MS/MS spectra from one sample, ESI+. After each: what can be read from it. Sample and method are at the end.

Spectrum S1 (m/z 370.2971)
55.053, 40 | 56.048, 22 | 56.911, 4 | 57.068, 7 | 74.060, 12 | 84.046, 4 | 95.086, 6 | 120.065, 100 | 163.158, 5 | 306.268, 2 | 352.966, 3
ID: Ion formula C21H40NO4+; adduct and structure open. Eluted at 27.5 min.
Fragment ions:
120.065: C4H10NO3+
95.086: C7H11+
84.046: C4H6NO+
74.060: C3H8NO+
57.068: C4H9+
56.048: C3H6N+
55.053: C4H7+

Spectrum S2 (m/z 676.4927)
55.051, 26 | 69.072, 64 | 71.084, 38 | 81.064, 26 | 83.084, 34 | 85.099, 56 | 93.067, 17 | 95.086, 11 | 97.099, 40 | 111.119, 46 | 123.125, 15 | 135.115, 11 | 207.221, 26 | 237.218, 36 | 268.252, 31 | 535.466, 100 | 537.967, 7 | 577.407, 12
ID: Lipid: PE 31:1 (C36H70NO8P, [M+H]+). Sum composition; the individual chains are not resolved. Eluted at 29.1 min.
Fragment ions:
237.218: C16H29O+
135.115: C10H15+
97.099: C7H13+
95.086: C7H11+
83.084: C6H11+
71.084: C5H11+

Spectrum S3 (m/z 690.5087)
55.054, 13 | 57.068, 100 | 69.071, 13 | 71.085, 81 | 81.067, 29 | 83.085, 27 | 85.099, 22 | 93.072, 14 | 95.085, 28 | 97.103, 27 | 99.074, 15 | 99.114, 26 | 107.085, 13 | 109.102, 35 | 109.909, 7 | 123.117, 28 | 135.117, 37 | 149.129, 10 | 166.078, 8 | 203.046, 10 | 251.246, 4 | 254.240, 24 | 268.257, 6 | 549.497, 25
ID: Ion formula C37H73NO8P+; adduct and structure open. Class: Glycerophospholipids. Eluted at 27.5 min.
Fragment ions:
549.497: C32H70O4P+
135.117: C10H15+
123.117: C9H15+
109.102: C8H13+
107.085: C8H11+
95.085: C7H11+
83.085: C6H11+
71.085: C5H11+
69.071: C5H9+
57.068: C4H9+
55.054: C4H7+

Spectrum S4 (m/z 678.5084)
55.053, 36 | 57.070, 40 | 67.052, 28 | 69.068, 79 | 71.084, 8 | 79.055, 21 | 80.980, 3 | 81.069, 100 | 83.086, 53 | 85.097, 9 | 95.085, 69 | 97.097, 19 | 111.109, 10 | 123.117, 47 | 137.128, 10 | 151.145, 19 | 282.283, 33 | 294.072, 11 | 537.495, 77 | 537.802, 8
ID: Likely formula C36H72NO8P ([M+H]+, ion C36H73NO8P+). Class: Glycerophospholipids. Eluted at 28.1 min.
Fragment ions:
123.117: C9H15+
95.085: C7H11+
83.086: C6H11+
81.069: C6H9+
79.055: C6H7+
71.084: C5H11+
69.068: C5H9+
57.070: C4H9+
55.053: C4H7+

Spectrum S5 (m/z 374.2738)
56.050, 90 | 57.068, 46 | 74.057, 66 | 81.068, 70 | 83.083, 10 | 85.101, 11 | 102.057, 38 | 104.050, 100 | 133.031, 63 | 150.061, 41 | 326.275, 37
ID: Likely formula C20H39NO3S ([M+H]+, ion C20H40NO3S+). Class: Carboxylic acids and derivatives. Eluted at 28.0 min.
Fragment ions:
133.031: C5H9O2S+
104.050: C7H6N+
85.101: C6H13+
81.068: C6H9+
57.068: C4H9+
56.050: C3H6N+

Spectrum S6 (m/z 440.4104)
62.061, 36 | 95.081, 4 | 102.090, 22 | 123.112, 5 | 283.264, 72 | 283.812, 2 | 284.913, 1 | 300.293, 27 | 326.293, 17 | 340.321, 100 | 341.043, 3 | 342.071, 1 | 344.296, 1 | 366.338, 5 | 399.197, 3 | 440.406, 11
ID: Likely formula C27H53NO3 ([M+H]+, ion C27H54NO3+). Eluted at 29.2 min.
Chance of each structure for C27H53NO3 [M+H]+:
CCCCCCCCCCCCCCCC(=O)OCCN1C(C)(C)CC(O)CC1(C)C (in silico) (20%)
not listed (80%)
Fragment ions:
440.406: C27H54NO3+ (precursor)
366.338: C23H44NO2+ loss of C4H10O
340.321: C21H42NO2+
283.264: C18H35O2+
102.090: C5H12NO+
62.061: C2H8NO+

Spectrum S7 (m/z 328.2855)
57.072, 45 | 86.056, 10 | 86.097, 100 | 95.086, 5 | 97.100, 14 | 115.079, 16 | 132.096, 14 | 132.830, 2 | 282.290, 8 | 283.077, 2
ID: Ion formula C19H38NO3+; adduct and structure open. Eluted at 27.6 min.
Fragment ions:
97.100: C7H13+
95.086: C7H11+
86.097: C5H12N+
57.072: C4H9+

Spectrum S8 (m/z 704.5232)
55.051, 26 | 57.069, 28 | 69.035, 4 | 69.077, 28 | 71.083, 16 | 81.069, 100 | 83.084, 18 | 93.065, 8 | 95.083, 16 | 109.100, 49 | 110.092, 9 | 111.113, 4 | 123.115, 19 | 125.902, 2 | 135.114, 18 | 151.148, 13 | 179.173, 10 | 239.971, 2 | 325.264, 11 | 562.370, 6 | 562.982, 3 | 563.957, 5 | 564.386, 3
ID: Ion formula C38H75NO8P+; adduct and structure open. Class: Glycerophospholipids. Eluted at 33.9 min.
Fragment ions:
151.148: C11H19+
109.100: C8H13+
83.084: C6H11+
81.069: C6H9+
71.083: C5H11+
57.069: C4H9+

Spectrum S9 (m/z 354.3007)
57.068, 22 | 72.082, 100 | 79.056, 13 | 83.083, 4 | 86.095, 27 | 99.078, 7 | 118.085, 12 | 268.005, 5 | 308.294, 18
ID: Level 3: related to the [M+H]+ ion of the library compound, CCCCCCCCCCCCCCCC(=O)NC(CCC)C(=O)O, with -H2 (-2.0157 Da). 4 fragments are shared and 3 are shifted. Ion C21H40NO3+, neutral C21H39NO3. Treat the relationship as a lead only. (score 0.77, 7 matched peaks). Eluted at 28.0 min.
Fragment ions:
308.294: C20H38NO+ loss of CH2O2
118.085: C5H12NO2+
86.095: C5H12N+
79.056: C6H7+
72.082: C4H10N+

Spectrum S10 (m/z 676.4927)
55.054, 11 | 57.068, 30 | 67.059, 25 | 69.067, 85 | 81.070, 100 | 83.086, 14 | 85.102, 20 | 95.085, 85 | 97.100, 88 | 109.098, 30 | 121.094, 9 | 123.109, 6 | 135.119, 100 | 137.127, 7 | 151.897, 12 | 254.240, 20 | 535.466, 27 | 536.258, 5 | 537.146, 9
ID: Likely formula C36H70NO8P ([M+H]+, ion C36H71NO8P+). Class: Glycerophospholipids. Eluted at 34.0 min.
Fragment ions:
97.100: C7H13+
95.085: C7H11+
85.102: C6H13+
83.086: C6H11+
81.070: C6H9+
55.054: C4H7+

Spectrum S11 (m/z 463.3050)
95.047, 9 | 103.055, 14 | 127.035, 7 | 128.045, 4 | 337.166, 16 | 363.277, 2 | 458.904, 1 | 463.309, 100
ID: Unknown. Eluted at 27.6 min.

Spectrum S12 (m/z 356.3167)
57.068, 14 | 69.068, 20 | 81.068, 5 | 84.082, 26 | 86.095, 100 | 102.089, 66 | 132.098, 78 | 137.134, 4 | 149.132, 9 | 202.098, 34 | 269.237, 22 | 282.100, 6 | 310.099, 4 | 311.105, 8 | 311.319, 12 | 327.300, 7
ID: Ion formula C21H42NO3+; adduct and structure open. Eluted at 28.4 min.
Chance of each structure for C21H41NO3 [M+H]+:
3-methyl-2-(pentadecanoylamino)pentanoic acid, CCCCCCCCCCCCCCC(=O)NC(C(=O)O)C(C)CC (16%)
not listed (84%)
Fragment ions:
149.132: C11H17+
86.095: C5H12N+
84.082: C5H10N+
69.068: C5H9+
57.068: C4H9+

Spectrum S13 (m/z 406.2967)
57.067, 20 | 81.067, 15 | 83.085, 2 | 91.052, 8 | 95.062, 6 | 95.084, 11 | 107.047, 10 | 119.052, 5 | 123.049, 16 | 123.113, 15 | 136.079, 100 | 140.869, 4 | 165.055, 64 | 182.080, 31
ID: C24H39NO4, seen as [M+H]+. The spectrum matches Tyr-C15:0, CCCCCCCCCCCCCCC(=O)NC(Cc1ccc(O)cc1)C(=O)O (MSI level 2). Chain, branch and double-bond positions are not determined. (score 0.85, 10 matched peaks). Eluted at 27.3 min.
Fragment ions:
182.080: C9H12NO3+
165.055: C9H9O3+
95.084: C7H11+
91.052: C7H7+
83.085: C6H11+

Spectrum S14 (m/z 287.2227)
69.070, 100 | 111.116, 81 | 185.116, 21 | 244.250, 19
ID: Best structure, with high confidence: 2,2,4-Trimethyl-1,3-pentadienol diisobutyrate, CC(C)C(=O)OCC(C)(C)C(OC(=O)C(C)C)C(C)C (C16H30O4, [M+H]+). Class: Carboxylic acids and derivatives. Eluted at 27.9 min.
Chance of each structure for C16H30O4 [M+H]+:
2,2,4-Trimethyl-1,3-pentadienol diisobutyrate, CC(C)C(=O)OCC(C)(C)C(OC(=O)C(C)C)C(C)C (96%)
not listed (4%)
Fragment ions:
185.116: C10H17O3+
111.116: C8H15+
69.070: C5H9+

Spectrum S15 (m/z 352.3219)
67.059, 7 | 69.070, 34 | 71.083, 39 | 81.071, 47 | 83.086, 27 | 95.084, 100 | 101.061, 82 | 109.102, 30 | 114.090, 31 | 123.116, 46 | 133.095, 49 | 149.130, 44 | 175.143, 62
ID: Ion formula C22H42NO2+; adduct and structure open. Eluted at 28.5 min.
Fragment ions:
123.116: C9H15+
114.090: C6H12NO+
109.102: C8H13+
101.061: C5H9O2+
95.084: C7H11+
83.086: C6H11+
81.071: C6H9+
69.070: C5H9+

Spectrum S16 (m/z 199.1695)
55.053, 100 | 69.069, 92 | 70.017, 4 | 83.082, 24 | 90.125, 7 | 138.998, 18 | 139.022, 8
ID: Ion formula C12H23O2+; adduct and structure open. Eluted at 27.9 min.
Fragment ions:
69.069: C5H9+
55.053: C4H7+

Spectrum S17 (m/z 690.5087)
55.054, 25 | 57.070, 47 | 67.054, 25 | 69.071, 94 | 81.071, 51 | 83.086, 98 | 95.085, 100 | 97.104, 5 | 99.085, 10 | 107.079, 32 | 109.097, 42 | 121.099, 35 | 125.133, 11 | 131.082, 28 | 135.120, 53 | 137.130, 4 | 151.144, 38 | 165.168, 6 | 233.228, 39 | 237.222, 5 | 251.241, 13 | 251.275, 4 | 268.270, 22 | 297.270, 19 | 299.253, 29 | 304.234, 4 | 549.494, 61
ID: [M+H]+ of PE 32:1, C37H72NO8P (rule-based lipid annotation). Eluted at 28.4 min.
Fragment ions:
549.494: C32H70O4P+
251.275: C18H35+
237.222: C16H29O+
233.228: C17H29+
125.133: C9H17+
121.099: C9H13+
95.085: C7H11+
83.086: C6H11+
81.071: C6H9+
69.071: C5H9+
67.054: C5H7+
57.070: C4H9+
55.054: C4H7+

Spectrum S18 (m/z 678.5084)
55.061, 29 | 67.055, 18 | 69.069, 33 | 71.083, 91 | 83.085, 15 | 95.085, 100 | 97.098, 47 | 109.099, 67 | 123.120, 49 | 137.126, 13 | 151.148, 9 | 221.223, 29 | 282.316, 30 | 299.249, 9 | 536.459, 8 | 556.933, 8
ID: Lipid PE 31:0 (C36H72NO8P, [M+H]+); chains and positions are not fixed. Eluted at 30.0 min.
Fragment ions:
282.316: C19H40N+
151.148: C11H19+
95.085: C7H11+
83.085: C6H11+
71.083: C5H11+
69.069: C5H9+
67.055: C5H7+

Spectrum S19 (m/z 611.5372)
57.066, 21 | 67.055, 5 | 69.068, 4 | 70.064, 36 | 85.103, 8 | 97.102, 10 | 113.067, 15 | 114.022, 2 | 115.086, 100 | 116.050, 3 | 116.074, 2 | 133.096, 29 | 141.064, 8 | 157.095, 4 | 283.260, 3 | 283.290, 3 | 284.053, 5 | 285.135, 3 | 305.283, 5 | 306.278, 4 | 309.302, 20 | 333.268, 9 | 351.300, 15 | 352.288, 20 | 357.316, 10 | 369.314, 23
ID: Likely formula C36H70N2O5 ([M+H]+, ion C36H71N2O5+). Class: Carboxylic acids and derivatives. Eluted at 28.9 min.
Chance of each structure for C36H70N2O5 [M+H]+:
CCCCCCCCCCCCCC(CC(=O)NC(CCCN)C(=O)O)OC(=O)CCCCCCCCCCCC(C)C (in silico) (8%)
CC(C)CCCCCCCCCCCC(=O)OC(CCCCCCCCCCC(C)C)CC(=O)NC(CCCN)C(=O)O (in silico) (3%)
not listed (89%)
Fragment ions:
369.314: C21H41N2O3+
351.300: C21H39N2O2+
306.278: C20H36NO+
305.283: C21H37O+
141.064: C6H9N2O2+
133.096: C5H13N2O2+
115.086: C5H11N2O+
97.102: C7H13+
85.103: C6H13+
70.064: C4H8N+
67.055: C5H7+

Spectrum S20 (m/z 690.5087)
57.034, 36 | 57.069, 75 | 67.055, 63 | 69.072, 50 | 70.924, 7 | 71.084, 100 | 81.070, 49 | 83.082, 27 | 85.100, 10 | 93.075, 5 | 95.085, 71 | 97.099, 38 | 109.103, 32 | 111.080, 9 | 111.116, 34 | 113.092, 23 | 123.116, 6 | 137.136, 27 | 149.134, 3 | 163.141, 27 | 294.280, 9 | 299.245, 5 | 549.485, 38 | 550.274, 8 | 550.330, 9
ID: PE 32:1, C37H72NO8P, [M+H]+; phosphatidylethanolamine by its class-specific fragments. Eluted at 28.9 min.
Fragment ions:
549.485: C35H65O4+
294.280: C19H36NO+
123.116: C9H15+
111.116: C8H15+
111.080: C7H11O+
109.103: C8H13+
97.099: C7H13+
95.085: C7H11+
85.100: C6H13+
81.070: C6H9+
71.084: C5H11+
69.072: C5H9+
67.055: C5H7+
57.069: C4H9+
57.034: C3H5O+

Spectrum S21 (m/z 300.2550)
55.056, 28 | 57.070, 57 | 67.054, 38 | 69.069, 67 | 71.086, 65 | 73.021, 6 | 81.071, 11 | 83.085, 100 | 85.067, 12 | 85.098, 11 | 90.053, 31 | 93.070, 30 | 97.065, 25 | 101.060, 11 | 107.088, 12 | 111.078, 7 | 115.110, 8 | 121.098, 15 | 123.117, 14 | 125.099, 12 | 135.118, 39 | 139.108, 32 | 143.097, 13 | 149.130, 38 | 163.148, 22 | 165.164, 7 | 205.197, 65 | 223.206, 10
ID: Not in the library, but it fragments like FA 15:1 amide of alanine offset by -12.0000 = -C. (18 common, 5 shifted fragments) So [M+H]+ of C17H33NO3. The link is tentative. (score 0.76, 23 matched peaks). Eluted at 27.2 min.
Fragment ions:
223.206: C15H27O+ loss of C2H7NO2
163.148: C12H19+
149.130: C11H17+
135.118: C10H15+
123.117: C9H15+
97.065: C6H9O+
93.070: C7H9+
90.053: C3H8NO2+
83.085: C6H11+
81.071: C6H9+
71.086: C5H11+
69.069: C5H9+
67.054: C5H7+

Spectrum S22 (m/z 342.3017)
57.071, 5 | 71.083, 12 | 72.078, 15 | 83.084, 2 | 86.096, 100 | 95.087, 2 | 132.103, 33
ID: Level 2: Leu-C14:0 | C20H39NO3 | [M+H]+ | CCCCCCCCCCCCCC(=O)NC(CC(C)C)C(=O)O Branching and double-bond position are not determined by this spectrum. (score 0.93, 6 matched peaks). Eluted at 28.1 min.
Fragment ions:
132.103: C6H14NO2+
95.087: C7H11+
86.096: C5H12N+
57.071: C4H9+

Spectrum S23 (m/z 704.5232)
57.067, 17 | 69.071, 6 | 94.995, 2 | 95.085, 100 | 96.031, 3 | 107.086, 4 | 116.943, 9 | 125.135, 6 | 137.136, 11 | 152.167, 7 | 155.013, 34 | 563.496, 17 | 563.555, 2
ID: Ion formula C38H75NO8P+; adduct and structure open. Class: Glycerophospholipids. Eluted at 29.6 min.
Fragment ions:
107.086: C8H11+
95.085: C7H11+
69.071: C5H9+

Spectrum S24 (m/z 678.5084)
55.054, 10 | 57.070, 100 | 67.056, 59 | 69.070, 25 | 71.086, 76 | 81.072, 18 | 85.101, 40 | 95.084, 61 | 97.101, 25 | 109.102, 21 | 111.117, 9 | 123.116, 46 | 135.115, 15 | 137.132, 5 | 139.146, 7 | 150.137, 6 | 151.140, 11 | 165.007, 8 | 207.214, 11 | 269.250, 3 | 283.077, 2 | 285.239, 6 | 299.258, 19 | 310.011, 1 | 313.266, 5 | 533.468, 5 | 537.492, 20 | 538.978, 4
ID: Ion formula C36H73NO8P+; adduct and structure open. Class: Glycerophospholipids. Eluted at 33.8 min.
Fragment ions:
537.492: C34H65O4+
533.468: C31H66O4P+
299.258: C18H35O3+
285.239: C17H33O3+
139.146: C10H19+
137.132: C10H17+
135.115: C10H15+
123.116: C9H15+
111.117: C8H15+
109.102: C8H13+
97.101: C7H13+
95.084: C7H11+
85.101: C6H13+
71.086: C5H11+
69.070: C5H9+
67.056: C5H7+
57.070: C4H9+
55.054: C4H7+

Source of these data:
Species: Streptomyces sp.
MS platform: 6530A Q-TOF LC/MS
Preparation in this study: Bacterial extracts at 300 ng/uL, 2 uL injection, reverse phase C18 LC, positive electrospray ionization on an Agilent 6530A Q-TOF.
Latitude and longitude as deposited: 18.06 N, 89.48 W
Strain: KL111A
Data set: Mexican Actinobacterial Isolates
Keywords: Streptomyces, Nocardia, Natural products
Accession: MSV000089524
